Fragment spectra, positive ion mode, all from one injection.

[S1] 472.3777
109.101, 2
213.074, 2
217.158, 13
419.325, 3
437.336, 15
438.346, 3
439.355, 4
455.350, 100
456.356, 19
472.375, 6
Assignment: Likely formula C30H46O3 ([M+NH4]+, ion C30H50NO3+). Confidence 0.94. Retention 12.8 min.
Annotated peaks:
217.158: C15H21O+
455.350: C30H47O3+ loss of NH3
472.375: precursor

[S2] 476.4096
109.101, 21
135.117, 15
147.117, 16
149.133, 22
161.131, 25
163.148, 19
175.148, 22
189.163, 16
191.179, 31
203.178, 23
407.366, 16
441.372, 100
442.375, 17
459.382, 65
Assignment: Likely formula C30H50O3 ([M+NH4]+, ion C30H54NO3+). Confidence 0.99. Retention 12.8 min.
Annotated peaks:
109.101: C8H13+
163.148: C12H19+
189.163: C14H21+
191.179: C14H23+
441.372: C30H49O2+ loss of H2O + NH3
459.382: C30H51O3+ loss of NH3

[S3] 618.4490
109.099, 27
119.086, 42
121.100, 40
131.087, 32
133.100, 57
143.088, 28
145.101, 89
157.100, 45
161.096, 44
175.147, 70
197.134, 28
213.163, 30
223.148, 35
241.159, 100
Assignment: Ion formula C40H60NO4+; adduct and structure open. This ion alone may not settle the call. Confidence 0.93. Retention 12.8 min.
Annotated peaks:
145.101: C11H13+
161.096: C11H13O+
213.163: C16H21+
223.148: C17H19+
241.159: C17H21O+

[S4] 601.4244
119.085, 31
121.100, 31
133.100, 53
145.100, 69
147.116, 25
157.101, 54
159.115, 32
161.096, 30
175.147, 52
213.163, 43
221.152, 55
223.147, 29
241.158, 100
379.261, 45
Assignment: Ion formula C40H57O4+; adduct and structure open. Likely class: Prenol lipids. Confidence 1.00. Retention 12.8 min.
Annotated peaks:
119.085: C9H11+
145.100: C11H13+
157.101: C12H13+
159.115: C12H15+
161.096: C11H13O+
213.163: C16H21+
221.152: C14H21O2+
223.147: C17H19+
241.158: C17H21O+
379.261: C26H35O2+

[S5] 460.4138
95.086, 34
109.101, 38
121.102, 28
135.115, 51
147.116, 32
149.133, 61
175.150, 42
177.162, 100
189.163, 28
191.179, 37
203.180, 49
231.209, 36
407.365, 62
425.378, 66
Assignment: Likely formula C30H50O2 ([M+NH4]+, ion C30H54NO2+). Likely class: Prenol lipids. Confidence 0.95. Retention 12.9 min.
Annotated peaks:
95.086: C7H11+
109.101: C8H13+
177.162: C13H21+
189.163: C14H21+
191.179: C14H23+
231.209: C17H27+
407.365: C30H47+ loss of 2 H2O + NH3
425.378: C30H49O+ loss of H2O + NH3
Ranked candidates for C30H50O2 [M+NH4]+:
diepoxysqualene, CC(=CCCC=C(C)CCC=C(C)CCC1OC1(C)C)CCC=C(C)CCC1OC1(C)C 0.10
CC(=CCCC=C(C)CCC1OC1(C)C)CCC=C(C)CCC=C(C)CCC1OC1(C)C 0.04
Lup-20(29)-ene-2alpha,3beta-diol, C=C(C)C1CCC2(C)CCC3(C)C(CCC4C5(C)CC(O)C(O)C(C)(C)C5CCC43C)C12 0.03
not listed 0.83

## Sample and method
Source given for the study: eudicotyledons
Instrument: Maxis II q-TOF
Preparation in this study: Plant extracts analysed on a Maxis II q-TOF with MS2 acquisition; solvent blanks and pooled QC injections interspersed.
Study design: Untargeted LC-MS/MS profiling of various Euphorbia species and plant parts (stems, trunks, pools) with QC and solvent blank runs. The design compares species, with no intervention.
Project: Various plant parts
Repository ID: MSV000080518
